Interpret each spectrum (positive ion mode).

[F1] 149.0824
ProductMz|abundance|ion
67.0299|100|C3H3N2+
108.0566|5|C5H6N3+
108.0688|12|C6H8N2+•
122.0713|11|C6H8N3+
149.0826|17|precursor
-> The ion is C7H9N4+. Observed at 465 s.
Ranked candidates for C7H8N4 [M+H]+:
  (2,6-dimethylpyrimidin-4-yl)cyanamide, Cc1cc(NC#N)nc(C)n1 (0.44)
  (4,6-Dimethylpyrimidin-2-yl)cyanamide, Cc1cc(C)nc(NC#N)n1 (0.12)
  5,7-dimethyl-[1,2,4]triazolo[1,5-a]pyrimidine, Cc1cc(C)n2ncnc2n1 (0.09)
  something else (0.35)

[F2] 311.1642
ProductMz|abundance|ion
195.1168|21|C15H15+
199.1116|27|C14H15O+
205.0852|21|
209.0946|16|
223.1115|17|C16H15O+
265.1590|69|C19H21O+
281.1533|83|
283.1693|100|C19H23O2+
293.1530|53|
311.1642|83|precursor
-> The ion is C20H23O3+. Observed at 387 s.

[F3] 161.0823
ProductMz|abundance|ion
68.0504|9|
79.0298|20|C4H3N2+
93.0453|22|C5H5N2+
95.0609|5|C5H7N2+
96.0449|4|
120.0558|53|C6H6N3+
121.0637|69|C6H7N3+•
134.0714|13|C7H8N3+
138.0663|4|
161.0822|100|precursor
-> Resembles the [M+H-H2O]+ spectrum of a known compound (CCc1noc(C2CN=CNC2)n1, m/z 163.0978); the precursor differs by -H2. Ion formula C8H9N4+. The formula is firmer than the structure. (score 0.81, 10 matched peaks). Observed at 466 s.

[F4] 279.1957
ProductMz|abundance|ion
69.0707|59|C5H9+
81.0707|65|C6H9+
95.0863|52|C7H11+
107.0861|41|C8H11+
111.0445|71|C6H7O2+
121.1015|40|C9H13+
125.0600|61|C7H9O2+
233.1899|71|C16H25O+
251.2004|100|C16H27O2+
279.1961|83|precursor
-> The ion is C17H27O3+. Observed at 228 s.

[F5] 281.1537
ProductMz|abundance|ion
179.0865|9|C14H11+
193.1018|9|C15H13+
197.0958|14|C14H13O+
211.1114|5|C15H15O+
223.1121|9|C16H15O+
225.0913|41|C15H13O2+
238.0995|9|C16H14O2+•
252.1514|8|C18H20O+•
253.1591|8|C18H21O+
281.1539|100|precursor
-> The ion is C19H21O2+. Observed at 416 s.
Ranked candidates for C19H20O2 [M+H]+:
  Dehydromiltirone, CC(C)C1=Cc2ccc3c(c2C(=O)C1=O)C=CCC3(C)C (0.20)
  Sibiriquinone a, CC(C)C1=CC(=O)c2c(ccc3c2C=CCC3(C)C)C1=O (0.06)
  3-tert-butyl-9,9-dimethylfluorene-1,2-dione, CC(C)(C)C1=CC2=C(C(=O)C1=O)C(C)(C)c1ccccc12 (0.03)
  something else (0.71)

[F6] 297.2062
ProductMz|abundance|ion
69.0707|25|C5H9+
81.0705|23|C6H9+
95.0862|27|C7H11+
111.0445|24|C6H7O2+
125.0600|29|C7H9O2+
232.9282|21|
233.1899|28|C16H25O+
251.2001|59|
279.1957|100|C17H27O3+
297.2059|36|precursor
-> The ion is C17H29O4+. Observed at 229 s.

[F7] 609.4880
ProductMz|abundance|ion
111.0443|11|C6H7O2+
165.0911|100|C10H13O2+
181.1222|12|C11H17O2+
203.1062|9|
217.1222|8|C14H17O2+
609.4854|7|precursor
-> The ion is C40H65O4+. Observed at 464 s.

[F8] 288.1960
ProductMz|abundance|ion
67.0551|13|C5H7+
69.0707|25|C5H9+
79.0549|7|C6H7+
81.0342|58|C5H5O+
81.0706|13|C6H9+
83.0499|10|C5H7O+
95.0497|26|C6H7O+
120.0812|7|C8H10N+
151.1118|100|C10H15O+
270.1851|42|C18H24NO+
-> The ion is C18H26NO2+. Class: Phenols. Observed at 232 s.

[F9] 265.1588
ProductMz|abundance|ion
165.0701|5|C13H9+
181.1012|5|C14H13+
195.0798|4|
195.1167|13|C15H15+
209.0958|49|C15H13O+
223.1115|55|C16H15O+
235.1125|4|C17H15O+
247.1485|4|C19H19+
250.1354|10|C18H18O+•
265.1588|100|precursor
-> The ion is C19H21O+. Observed at 416 s.
Ranked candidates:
  C=C1CCc2c(C)ccc3c2C(O)(C1)C(=O)C(C(C)C)=C3 as [M+H-H2O]+ (0.06)
  Cc1ccc2c3c(cc4c2c1C(O)CO4)C(C)(C)CCC3 as [M+H-H2O]+ (in silico) (0.04)
  Cc1ccc2c3c(cc4c2c1CCO4)C(C)(C)CC=C3 as [M+H]+ (in silico) (0.03)
  something else (0.87)

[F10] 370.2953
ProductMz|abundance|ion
57.0709|19|C4H9+
71.0863|42|C5H11+
85.1018|25|C6H13+
89.0604|32|
93.0705|16|C7H9+
121.0650|69|C8H9O+
133.0857|4|
165.0911|29|C10H13O2+
227.1275|100|C12H19O4+
353.2678|4|
-> C21H40NO4+; most likely C21H36O4 as [M+NH4]+. No structure assigned. Observed at 310 s.
Ranked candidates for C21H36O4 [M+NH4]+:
  CCCCCCC(C)(C)c1ccc(OCCOCCOCCO)cc1 (0.29)
  something else (0.71)

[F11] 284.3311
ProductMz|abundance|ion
52.9578|1|
57.0706|2|C4H9+
60.0817|12|C3H10N+
65.0956|1|
85.1015|1|C6H13+
284.3306|100|precursor
-> The ion is C19H42N+. Observed at 385 s.

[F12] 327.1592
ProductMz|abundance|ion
98.9849|71|
105.0704|40|C8H9+
119.0856|34|C9H11+
133.1012|67|C10H13+
193.1013|74|C15H13+
211.1119|100|C15H15O+
239.1075|55|C16H15O2+
281.1538|72|C19H21O2+
309.1484|92|
327.1588|42|precursor
-> The ion is C20H23O4+. Observed at 424 s.

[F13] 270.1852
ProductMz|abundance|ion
79.0549|24|C6H7+
81.0705|17|C6H9+
93.0704|24|C7H9+
105.0703|100|C8H9+
107.0857|15|C8H11+
121.1012|4|C9H13+
122.0966|10|C8H12N+
148.0753|5|C9H10NO+
149.0961|5|C10H13O+
270.1853|35|precursor
-> C18H24NO+; most likely C18H23NO as [M+H]+. No structure assigned. Class: Fatty Acyls. Observed at 250 s.

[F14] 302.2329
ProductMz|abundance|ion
67.0551|84|C5H7+
81.0704|19|C6H9+
85.0654|56|C5H9O+
95.0495|25|C6H7O+
95.0862|30|C7H11+
113.0601|100|C6H9O2+
131.0702|26|C6H11O3+
137.1324|5|C10H17+
267.1953|8|C16H27O3+
285.2060|28|C16H29O4+
-> C16H32NO4+; most likely C16H28O4 as [M+NH4]+. No structure assigned. Observed at 241 s.

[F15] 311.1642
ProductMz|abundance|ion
69.0341|20|C4H5O+
105.0703|21|C8H9+
133.1015|20|C10H13+
209.0962|12|C15H13O+
223.1120|30|C16H15O+
265.1589|100|C19H21O+
281.1541|86|C19H21O2+
283.1687|98|
293.1523|43|
311.1638|99|precursor
-> The ion is C20H23O3+. Observed at 414 s.

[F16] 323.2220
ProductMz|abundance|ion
62.0611|58|
67.0552|47|C5H7+
81.0707|58|C6H9+
97.1017|55|C7H13+
125.0962|63|C8H13O+
203.1280|38|C10H19O4+
273.1852|63|C18H25O2+
291.1961|51|C18H27O3+
305.2111|100|C19H29O3+
323.2204|38|precursor
-> The ion is C19H31O4+. Observed at 234 s.

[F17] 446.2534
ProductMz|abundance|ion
69.0343|6|C4H5O+
107.0862|12|C8H11+
119.0860|100|C9H11+
135.0808|29|C9H11O+
415.2115|15|C24H31O6+
-> C25H36NO6+; most likely C25H32O6 as [M+NH4]+. No structure assigned. Observed at 230 s.
Ranked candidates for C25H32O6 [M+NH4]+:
  Cc1ccc(C2OC(C(O)CO)C3OC(c4ccc(C)c(C)c4)OC(C)C3O2)cc1C (0.13)
  Cc1ccc(C2OC3COC(c4ccc(C(C)C)cc4)OC3C(C(O)CO)O2)cc1C (0.09)
  Cc1ccc(C2OCC3OC(c4ccc(C(C)C)cc4)OC(C(O)CO)C3O2)cc1C (0.05)
  something else (0.73)

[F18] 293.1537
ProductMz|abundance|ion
195.1171|23|C15H15+
207.1167|14|C16H15+
209.0961|14|C15H13O+
223.1110|42|
235.1121|14|C17H15O+
251.1065|23|C17H15O2+
260.1196|16|C19H16O+•
265.1583|33|
275.1430|86|C20H19O+
293.1537|100|precursor
-> The ion is C20H21O2+. Observed at 415 s.

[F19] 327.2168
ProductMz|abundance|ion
81.0706|31|C6H9+
83.0499|35|C5H7O+
95.0860|22|C7H11+
97.0290|100|C5H5O2+
98.9847|40|
147.1169|21|C11H15+
165.1278|40|C11H17O+
193.1227|41|C12H17O2+
211.1330|42|C12H19O3+
293.2112|21|
-> The ion is C18H31O5+. Observed at 229 s.

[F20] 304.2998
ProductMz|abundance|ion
58.0660|24|C3H8N+
91.0548|69|C7H7+
113.0599|4|
212.2370|25|C14H30N+
304.2996|100|precursor
-> [M]+ of C21H38N: Benzododecinium, CCCCCCCCCCCC[N+](C)(C)Cc1ccccc1, or an isomer much like it. Observed at 248 s.
Ranked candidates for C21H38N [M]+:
  Benzododecinium, CCCCCCCCCCCC[N+](C)(C)Cc1ccccc1 (0.97)
  something else (0.03)

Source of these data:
Sample origin: Baliospermum solanifolium
Instrument: Q Exactive
Material: leaves
Extract: ethyl acetate (100%)
Method: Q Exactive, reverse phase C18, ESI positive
Title: sdiv ecometabolomics toydataset
